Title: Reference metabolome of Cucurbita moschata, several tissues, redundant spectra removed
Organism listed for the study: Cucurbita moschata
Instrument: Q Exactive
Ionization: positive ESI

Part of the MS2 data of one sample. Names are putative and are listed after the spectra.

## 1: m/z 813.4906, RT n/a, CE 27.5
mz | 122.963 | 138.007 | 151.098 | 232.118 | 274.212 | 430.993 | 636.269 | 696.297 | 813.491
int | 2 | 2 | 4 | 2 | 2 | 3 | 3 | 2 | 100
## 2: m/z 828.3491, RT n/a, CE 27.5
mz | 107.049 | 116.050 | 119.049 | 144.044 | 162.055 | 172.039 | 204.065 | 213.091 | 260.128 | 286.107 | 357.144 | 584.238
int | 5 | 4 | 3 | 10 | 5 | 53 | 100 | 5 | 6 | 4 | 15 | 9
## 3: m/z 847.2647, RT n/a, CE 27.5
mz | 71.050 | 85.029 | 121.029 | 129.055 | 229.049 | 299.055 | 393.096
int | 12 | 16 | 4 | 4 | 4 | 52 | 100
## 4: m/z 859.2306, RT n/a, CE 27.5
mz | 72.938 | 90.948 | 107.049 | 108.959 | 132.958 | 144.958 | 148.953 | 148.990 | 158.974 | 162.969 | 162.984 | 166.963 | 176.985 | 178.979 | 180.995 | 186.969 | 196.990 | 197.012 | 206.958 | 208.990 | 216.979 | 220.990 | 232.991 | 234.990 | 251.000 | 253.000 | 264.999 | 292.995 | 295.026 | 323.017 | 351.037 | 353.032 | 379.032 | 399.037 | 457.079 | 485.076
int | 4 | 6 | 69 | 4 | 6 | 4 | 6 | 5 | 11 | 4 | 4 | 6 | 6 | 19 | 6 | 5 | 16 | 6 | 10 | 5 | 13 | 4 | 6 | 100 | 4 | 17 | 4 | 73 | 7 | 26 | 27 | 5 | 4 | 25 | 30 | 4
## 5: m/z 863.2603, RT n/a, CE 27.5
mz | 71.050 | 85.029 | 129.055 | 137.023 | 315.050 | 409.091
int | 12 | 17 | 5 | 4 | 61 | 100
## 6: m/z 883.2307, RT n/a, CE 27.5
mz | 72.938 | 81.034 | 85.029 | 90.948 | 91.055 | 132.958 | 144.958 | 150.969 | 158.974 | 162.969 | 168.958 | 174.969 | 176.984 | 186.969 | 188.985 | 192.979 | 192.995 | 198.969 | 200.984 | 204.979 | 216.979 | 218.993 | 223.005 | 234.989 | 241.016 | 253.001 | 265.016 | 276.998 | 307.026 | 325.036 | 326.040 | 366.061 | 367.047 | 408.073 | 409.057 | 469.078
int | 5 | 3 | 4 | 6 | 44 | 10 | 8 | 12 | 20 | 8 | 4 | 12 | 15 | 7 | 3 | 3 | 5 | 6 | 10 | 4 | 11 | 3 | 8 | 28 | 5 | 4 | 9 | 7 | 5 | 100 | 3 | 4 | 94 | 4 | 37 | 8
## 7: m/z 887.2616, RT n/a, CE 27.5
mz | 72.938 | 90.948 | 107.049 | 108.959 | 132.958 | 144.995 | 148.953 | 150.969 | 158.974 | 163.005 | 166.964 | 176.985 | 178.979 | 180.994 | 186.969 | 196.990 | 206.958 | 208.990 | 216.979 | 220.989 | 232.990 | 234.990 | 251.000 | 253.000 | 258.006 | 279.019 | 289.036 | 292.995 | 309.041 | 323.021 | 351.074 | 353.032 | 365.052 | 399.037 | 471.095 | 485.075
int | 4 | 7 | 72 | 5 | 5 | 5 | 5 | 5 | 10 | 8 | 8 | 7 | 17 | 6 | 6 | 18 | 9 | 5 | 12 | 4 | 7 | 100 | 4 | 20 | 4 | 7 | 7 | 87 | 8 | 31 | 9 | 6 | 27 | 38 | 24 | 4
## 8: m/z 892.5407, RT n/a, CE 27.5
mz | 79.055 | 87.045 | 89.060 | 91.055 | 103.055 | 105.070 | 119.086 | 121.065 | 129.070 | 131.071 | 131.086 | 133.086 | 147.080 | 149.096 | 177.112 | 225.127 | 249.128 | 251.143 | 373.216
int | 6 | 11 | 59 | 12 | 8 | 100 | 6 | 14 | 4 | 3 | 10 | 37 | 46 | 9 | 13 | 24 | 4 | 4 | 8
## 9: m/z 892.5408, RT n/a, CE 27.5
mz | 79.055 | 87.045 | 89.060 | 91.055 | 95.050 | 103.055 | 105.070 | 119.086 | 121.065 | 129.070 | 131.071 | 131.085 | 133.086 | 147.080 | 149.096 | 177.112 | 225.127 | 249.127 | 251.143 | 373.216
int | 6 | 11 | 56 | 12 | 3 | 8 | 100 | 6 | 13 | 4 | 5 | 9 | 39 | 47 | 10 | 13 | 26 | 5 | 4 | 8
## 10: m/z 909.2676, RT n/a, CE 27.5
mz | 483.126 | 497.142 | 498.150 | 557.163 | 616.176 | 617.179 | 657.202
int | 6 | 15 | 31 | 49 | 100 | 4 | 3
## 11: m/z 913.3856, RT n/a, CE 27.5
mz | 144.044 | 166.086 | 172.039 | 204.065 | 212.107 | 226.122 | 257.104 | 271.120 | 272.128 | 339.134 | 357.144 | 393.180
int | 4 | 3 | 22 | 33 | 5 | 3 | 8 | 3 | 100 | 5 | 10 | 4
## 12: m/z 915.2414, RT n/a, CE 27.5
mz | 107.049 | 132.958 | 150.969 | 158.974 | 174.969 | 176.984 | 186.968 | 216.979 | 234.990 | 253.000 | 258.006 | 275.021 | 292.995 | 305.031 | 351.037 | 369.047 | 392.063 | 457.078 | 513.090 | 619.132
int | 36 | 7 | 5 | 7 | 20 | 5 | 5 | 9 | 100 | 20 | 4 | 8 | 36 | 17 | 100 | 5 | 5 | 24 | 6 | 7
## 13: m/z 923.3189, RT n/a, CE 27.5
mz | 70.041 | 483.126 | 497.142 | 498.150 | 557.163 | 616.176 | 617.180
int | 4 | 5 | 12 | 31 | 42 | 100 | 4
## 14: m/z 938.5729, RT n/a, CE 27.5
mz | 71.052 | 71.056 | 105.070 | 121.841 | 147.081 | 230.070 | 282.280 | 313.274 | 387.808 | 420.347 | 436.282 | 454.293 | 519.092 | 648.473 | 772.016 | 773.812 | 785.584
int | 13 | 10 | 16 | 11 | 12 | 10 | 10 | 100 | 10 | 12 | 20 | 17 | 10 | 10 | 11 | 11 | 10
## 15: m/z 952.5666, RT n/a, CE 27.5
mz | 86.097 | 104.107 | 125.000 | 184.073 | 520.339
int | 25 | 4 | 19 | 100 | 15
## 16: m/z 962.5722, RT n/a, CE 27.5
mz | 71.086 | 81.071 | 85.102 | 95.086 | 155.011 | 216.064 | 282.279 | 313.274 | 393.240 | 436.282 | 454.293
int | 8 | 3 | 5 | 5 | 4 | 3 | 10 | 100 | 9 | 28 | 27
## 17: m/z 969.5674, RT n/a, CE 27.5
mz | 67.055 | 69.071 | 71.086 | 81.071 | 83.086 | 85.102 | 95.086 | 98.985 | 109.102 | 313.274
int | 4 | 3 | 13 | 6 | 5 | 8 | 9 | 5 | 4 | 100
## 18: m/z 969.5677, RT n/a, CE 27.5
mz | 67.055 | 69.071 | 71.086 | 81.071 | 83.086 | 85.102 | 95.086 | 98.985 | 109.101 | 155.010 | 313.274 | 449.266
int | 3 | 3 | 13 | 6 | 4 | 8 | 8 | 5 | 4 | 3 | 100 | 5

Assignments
1 (813.4906): Not annotated.
2 (828.3491): Unassigned.
3 (847.2647): No annotation.
4 (859.2306): Unassigned.
5 (863.2603): No confident match or formula.
6 (883.2307): No confident match or formula.
7 (887.2616): Unassigned.
8 (892.5407): Likely formula C48H74O14 ([M+NH4]+, ion C48H78NO14+). Class: Benzene and substituted derivatives.
Ranked candidates for C48H74O14 [M+NH4]+: CC(c1ccccc1)c1ccc(OCCOCCOCCOCCOCCOCCOCCOCCOCCOCCOCCOCCOCCO)c(C(C)c2ccccc2)c1 0.30; something else 0.70
9 (892.5408): Likely formula C48H74O14 ([M+NH4]+, ion C48H78NO14+).
Ranked candidates for C48H74O14 [M+NH4]+: CC(c1ccccc1)c1ccc(OCCOCCOCCOCCOCCOCCOCCOCCOCCOCCOCCOCCOCCO)c(C(C)c2ccccc2)c1 0.30; something else 0.70
10 (909.2676): No confident match or formula.
11 (913.3856): Unknown.
12 (915.2414): Not annotated.
13 (923.3189): No annotation.
14 (938.5729): Not annotated.
15 (952.5666): Unassigned.
16 (962.5722): Unassigned.
17 (969.5674): The ion is C44H91O18P2+.
18 (969.5677): The ion is C44H91O18P2+.
